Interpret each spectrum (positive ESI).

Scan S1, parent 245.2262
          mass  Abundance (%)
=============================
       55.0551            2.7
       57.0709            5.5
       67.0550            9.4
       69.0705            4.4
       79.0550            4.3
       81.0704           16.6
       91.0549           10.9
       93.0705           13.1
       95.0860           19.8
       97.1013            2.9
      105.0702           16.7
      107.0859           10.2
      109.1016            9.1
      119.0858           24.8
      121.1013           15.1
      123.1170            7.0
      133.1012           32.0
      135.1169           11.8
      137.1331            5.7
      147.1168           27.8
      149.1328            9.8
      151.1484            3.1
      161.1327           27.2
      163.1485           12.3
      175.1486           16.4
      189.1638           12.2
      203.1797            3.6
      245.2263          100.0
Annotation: Peaks explained: 161.1327 C12H17+, 147.1168 C11H15+, 133.1012 C10H13+, 119.0858 C9H11+, 105.0702 C8H9+, 95.0860 C7H11+. Ion formula C18H29+; adduct and structure open. Elutes at 6.5 min.

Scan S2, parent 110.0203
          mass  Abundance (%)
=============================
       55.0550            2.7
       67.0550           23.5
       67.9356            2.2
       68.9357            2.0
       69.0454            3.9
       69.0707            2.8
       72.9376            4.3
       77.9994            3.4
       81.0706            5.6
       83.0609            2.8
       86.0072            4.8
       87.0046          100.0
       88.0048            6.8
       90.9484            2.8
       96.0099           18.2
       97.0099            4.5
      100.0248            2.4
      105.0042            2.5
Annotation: Unknown. Elutes at 6.1 min.

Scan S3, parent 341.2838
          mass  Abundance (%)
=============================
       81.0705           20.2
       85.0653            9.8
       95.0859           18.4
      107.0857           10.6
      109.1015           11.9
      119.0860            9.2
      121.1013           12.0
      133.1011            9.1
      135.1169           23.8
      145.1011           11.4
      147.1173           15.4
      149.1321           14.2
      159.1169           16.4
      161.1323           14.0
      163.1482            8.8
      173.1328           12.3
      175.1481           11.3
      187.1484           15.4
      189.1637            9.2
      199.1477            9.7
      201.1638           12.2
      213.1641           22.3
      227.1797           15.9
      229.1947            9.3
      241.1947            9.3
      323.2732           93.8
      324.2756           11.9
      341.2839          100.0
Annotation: Fragments: 323.2732 C24H35+, 213.1641 C16H21+, 135.1169 C10H15+, 81.0705 C6H9+. Ion formula C24H37O+; adduct and structure open. Class: Steroids and steroid derivatives. Elutes at 6.6 min.
Chance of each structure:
  CC(CCC=O)C1CCC2C3CCC4CC(O)CCC4(C)C3=CCC12C as [M+H-H2O]+ (4%)
  CC(=O)CCCC1CCC2C3CC=C4CC(O)CCC4(C)C3CCC12C as [M+H-H2O]+ (3%)
  Lithocholic acid, CC(CCC(=O)O)C1CCC2C3CCC4CC(O)CCC4(C)C3CCC12C as [M+H-2H2O]+ (3%)
  something else (90%)

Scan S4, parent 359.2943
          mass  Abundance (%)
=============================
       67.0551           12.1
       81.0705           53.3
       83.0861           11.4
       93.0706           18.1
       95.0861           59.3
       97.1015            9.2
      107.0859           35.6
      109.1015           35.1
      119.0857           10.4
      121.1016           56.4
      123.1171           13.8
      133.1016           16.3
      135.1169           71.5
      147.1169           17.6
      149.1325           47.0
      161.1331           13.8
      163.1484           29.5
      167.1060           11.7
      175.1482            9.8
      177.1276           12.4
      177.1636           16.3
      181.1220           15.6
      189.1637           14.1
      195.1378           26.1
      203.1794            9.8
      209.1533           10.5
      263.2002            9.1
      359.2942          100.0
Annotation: Main product ions: 135.1169 C10H15+, 121.1016 C9H13+, 95.0861 C7H11+. C24H40O3, seen as [M+H-H2O]+. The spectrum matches Lithocholic acid, CC(CCC(=O)O)C1CCC2C3CCC4CC(O)CCC4(C)C3CCC12C (MSI level 2). Elutes at 6.6 min.

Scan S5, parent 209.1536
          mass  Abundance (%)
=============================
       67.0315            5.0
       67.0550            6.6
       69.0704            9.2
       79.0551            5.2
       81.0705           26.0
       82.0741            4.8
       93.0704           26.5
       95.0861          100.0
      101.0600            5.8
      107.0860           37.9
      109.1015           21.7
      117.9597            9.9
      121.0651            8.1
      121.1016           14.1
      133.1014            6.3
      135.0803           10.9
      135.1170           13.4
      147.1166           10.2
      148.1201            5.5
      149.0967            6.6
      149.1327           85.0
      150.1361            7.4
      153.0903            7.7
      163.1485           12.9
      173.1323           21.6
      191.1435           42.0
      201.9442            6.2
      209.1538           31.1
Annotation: Fragment formulas: 191.1435 C13H19O+, 149.1327 C11H17+, 107.0860 C8H11+, 95.0861 C7H11+. Ion formula C13H21O2+; adduct and structure open. Elutes at 6.7 min.

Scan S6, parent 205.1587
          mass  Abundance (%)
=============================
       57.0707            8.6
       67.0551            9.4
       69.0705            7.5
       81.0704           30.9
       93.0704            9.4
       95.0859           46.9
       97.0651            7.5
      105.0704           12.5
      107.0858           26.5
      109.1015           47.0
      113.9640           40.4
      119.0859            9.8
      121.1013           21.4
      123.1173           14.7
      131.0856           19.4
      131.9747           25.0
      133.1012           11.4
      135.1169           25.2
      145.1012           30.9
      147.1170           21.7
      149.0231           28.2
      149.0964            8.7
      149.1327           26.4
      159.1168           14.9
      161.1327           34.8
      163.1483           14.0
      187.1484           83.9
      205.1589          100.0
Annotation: Main product ions: 187.1484 C14H19+, 109.1015 C8H13+, 95.0859 C7H11+. Ion formula C14H21O+; adduct and structure open. Elutes at 6.7 min.

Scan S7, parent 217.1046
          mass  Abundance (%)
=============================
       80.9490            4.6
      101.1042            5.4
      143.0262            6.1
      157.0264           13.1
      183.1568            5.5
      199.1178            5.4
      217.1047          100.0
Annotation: Unknown. Elutes at 6.2 min.

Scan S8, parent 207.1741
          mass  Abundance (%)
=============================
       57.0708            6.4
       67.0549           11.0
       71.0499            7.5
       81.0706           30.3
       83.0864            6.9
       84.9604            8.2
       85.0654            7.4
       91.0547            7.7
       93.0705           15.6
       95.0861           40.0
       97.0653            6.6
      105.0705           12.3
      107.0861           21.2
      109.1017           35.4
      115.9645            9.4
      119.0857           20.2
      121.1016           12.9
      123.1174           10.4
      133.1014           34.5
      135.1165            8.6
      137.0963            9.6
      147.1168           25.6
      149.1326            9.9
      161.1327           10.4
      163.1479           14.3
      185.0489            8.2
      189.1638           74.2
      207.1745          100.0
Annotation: Peaks explained: 189.1638 C14H21+, 109.1017 C8H13+, 95.0861 C7H11+. Ion formula C14H23O+; adduct and structure open. Elutes at 6.5 min.

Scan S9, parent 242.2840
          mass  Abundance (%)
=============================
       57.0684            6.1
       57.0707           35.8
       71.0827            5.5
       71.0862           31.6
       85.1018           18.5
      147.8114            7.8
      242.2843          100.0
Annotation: Ion formula C16H36N+; adduct and structure open. Elutes at 6.5 min.

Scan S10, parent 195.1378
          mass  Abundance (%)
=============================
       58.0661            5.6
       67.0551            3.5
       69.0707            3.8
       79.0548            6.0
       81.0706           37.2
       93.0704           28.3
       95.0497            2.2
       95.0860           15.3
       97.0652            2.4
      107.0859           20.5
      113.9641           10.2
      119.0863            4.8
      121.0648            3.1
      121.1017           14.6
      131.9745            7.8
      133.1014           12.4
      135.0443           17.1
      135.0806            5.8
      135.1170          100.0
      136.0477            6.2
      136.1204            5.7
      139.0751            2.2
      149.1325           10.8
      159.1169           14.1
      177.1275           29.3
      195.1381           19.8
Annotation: Peaks explained: 177.1275 C12H17O+, 135.1170 C10H15+, 81.0706 C6H9+. Likely formula C12H18O2 ([M+H]+, ion C12H19O2+). Class: Lactones. Elutes at 6.7 min.

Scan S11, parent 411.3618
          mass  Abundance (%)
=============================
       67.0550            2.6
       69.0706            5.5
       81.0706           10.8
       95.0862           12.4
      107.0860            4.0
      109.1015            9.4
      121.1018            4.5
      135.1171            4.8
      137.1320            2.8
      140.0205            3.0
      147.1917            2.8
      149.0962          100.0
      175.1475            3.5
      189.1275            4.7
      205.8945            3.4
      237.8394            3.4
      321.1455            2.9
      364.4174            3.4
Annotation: Peaks explained: 149.0962 C10H13O+, 135.1171 C10H15+, 109.1015 C8H13+, 95.0862 C7H11+, 81.0706 C6H9+, 69.0706 C5H9+. Ion formula C29H47O+; adduct and structure open. Class: Prenol lipids. Elutes at 6.7 min.

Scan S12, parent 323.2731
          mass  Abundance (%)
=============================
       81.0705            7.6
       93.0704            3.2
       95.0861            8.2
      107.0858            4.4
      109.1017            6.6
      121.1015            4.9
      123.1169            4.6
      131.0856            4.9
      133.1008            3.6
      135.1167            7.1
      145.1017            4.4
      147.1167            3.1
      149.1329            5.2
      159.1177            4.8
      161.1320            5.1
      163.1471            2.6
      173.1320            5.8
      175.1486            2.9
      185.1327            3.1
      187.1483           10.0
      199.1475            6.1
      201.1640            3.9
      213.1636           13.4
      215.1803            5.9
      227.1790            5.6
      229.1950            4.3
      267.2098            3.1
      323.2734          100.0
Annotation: Peaks explained: 213.1636 C16H21+, 187.1483 C14H19+, 135.1167 C10H15+, 109.1017 C8H13+, 95.0861 C7H11+, 81.0705 C6H9+. Ion formula C24H35+; adduct and structure open. Elutes at 6.6 min.

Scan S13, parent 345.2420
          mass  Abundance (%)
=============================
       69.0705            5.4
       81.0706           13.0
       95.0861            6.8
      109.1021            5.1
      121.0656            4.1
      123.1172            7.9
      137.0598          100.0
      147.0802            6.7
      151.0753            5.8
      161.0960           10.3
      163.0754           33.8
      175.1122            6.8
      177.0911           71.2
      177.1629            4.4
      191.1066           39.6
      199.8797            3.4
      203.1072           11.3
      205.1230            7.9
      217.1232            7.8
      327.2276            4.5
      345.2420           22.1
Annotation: Peaks explained: 203.1072 C13H15O2+, 191.1066 C12H15O2+, 177.0911 C11H13O2+, 163.0754 C10H11O2+, 137.0598 C8H9O2+, 81.0706 C6H9+. Ion formula C22H33O3+; adduct and structure open. Elutes at 6.5 min.

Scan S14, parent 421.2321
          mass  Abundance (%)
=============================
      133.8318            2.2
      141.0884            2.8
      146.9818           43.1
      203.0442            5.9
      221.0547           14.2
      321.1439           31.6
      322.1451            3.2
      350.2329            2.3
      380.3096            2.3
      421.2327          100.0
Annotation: Likely formula C18H39O7P ([M+Na]+, ion C18H39NaO7P+). Class: Organic phosphoric acids and derivatives. Elutes at 6.5 min.
Chance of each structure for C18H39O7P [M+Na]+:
  Tri(butoxyethyl)phosphate, CCCCOCCOP(=O)(OCCOCCCC)OCCOCCCC (17%)
  something else (83%)

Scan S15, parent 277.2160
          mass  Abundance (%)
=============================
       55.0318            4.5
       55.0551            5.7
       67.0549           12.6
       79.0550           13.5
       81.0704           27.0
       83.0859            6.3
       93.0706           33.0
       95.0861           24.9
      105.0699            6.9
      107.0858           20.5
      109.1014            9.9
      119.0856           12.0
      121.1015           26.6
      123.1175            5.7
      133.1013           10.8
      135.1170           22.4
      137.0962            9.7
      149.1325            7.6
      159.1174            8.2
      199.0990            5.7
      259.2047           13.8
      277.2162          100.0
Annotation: Fragment formulas: 93.0706 C7H9+, 81.0704 C6H9+. [M+H-H2O]+ of C18H30O3. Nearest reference: FA 18:3;O; the fit is partial. Only the carbons, unsaturation and extra oxygens of the chain are known. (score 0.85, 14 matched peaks). Elutes at 6.4 min.

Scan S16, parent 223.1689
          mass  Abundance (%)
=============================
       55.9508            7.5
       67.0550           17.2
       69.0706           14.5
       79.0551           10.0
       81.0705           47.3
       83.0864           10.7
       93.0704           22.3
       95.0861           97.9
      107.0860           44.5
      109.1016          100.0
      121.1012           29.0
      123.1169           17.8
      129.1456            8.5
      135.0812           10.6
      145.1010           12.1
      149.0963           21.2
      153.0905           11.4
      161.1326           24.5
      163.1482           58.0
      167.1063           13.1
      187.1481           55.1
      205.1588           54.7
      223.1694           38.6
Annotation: Fragments: 187.1481 C14H19+, 163.1482 C12H19+, 109.1016 C8H13+, 95.0861 C7H11+. Ion formula C14H23O2+; adduct and structure open. Elutes at 6.7 min.

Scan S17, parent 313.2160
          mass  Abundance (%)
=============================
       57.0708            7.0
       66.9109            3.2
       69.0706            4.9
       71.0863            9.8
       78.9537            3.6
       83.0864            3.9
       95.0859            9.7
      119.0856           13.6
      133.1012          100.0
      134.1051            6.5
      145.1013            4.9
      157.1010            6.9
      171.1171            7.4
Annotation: Assigned ions: 133.1012 C10H13+, 119.0856 C9H11+, 95.0859 C7H11+, 71.0863 C5H11+. Ion formula C21H29O2+; adduct and structure open. Elutes at 6.3 min.
Chance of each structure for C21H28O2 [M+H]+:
  CC(=O)OC1CCC2C3CCc4cc(C)ccc4C3CCC12C (13%)
  CC(=O)OC1CCC2C3CCc4c(C)cccc4C3CCC12C (8%)
  something else (79%)

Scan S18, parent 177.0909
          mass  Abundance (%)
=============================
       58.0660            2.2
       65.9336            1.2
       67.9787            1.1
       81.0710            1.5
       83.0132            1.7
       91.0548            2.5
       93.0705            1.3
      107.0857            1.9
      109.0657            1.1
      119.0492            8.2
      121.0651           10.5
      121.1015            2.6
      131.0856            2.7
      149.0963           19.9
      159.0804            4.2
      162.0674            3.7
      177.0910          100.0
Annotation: Ion formula C11H13O2+; adduct and structure open. Elutes at 6.5 min.

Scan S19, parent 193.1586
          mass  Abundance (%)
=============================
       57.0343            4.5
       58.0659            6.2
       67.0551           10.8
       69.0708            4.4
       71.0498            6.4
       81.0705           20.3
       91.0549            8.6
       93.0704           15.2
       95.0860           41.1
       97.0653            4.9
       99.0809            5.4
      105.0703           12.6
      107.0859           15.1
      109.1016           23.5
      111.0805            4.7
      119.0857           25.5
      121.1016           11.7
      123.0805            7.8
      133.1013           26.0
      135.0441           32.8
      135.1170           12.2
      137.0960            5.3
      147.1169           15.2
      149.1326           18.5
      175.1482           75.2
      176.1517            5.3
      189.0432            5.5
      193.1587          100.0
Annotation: Fragments: 175.1482 C13H19+, 133.1013 C10H13+, 119.0857 C9H11+, 109.1016 C8H13+, 95.0860 C7H11+, 81.0705 C6H9+. Ion formula C13H21O+; adduct and structure open. Elutes at 6.5 min.

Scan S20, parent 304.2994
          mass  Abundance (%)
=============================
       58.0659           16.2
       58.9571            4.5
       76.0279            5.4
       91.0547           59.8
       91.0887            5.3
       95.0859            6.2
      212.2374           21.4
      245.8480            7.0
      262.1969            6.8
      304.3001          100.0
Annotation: [M]+ of C21H38N: Benzododecinium, CCCCCCCCCCCC[N+](C)(C)Cc1ccccc1, or an isomer much like it. Class: Benzene and substituted derivatives. Elutes at 6.2 min.
Chance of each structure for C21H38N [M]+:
  Benzododecinium, CCCCCCCCCCCC[N+](C)(C)Cc1ccccc1 (94%)
  something else (6%)

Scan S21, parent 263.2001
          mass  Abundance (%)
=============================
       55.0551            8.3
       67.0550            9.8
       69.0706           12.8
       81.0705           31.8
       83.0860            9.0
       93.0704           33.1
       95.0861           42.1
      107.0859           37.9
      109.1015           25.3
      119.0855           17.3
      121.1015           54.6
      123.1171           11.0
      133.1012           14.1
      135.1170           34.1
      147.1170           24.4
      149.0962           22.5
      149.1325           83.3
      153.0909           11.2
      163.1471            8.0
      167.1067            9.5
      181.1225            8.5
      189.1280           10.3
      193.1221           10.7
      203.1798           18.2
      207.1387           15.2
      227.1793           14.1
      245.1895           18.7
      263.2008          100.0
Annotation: Main product ions: 149.1325 C11H17+, 121.1015 C9H13+, 95.0861 C7H11+. Ion formula C17H27O2+; adduct and structure open. Elutes at 6.7 min.

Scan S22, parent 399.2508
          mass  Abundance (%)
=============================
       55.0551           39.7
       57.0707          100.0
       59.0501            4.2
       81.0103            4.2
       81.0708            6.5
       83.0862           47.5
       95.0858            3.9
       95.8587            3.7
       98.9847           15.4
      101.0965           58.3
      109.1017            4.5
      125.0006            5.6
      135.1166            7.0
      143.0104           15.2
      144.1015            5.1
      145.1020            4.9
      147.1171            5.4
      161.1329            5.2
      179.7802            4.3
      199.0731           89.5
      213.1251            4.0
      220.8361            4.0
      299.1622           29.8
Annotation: Fragment formulas: 199.0731 C6H16O5P+, 57.0707 C4H9+. [M+H]+ of C18H39O7P: Tri(butoxyethyl)phosphate, CCCCOCCOP(=O)(OCCOCCCC)OCCOCCCC. Class: Organic phosphoric acids and derivatives. Elutes at 6.5 min.
Chance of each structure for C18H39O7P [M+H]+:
  Tri(butoxyethyl)phosphate, CCCCOCCOP(=O)(OCCOCCCC)OCCOCCCC (96%)
  something else (4%)

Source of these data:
Organism: Rattus norvegicus
Mass spectrometer: Q Exactive
Sleep: ad libitum
Time: time point 3
Strain: Sprague Dawley
Extract: methanol-water methanol-water (1:1)
Treatment: prebiotic diet (GOS and polydextrose)
Material: feces
Method: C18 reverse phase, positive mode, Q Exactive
Latitude and longitude as deposited: 42.06 N, 87.67 W
Project: ONR Primary - Stool and Plasma
Tags: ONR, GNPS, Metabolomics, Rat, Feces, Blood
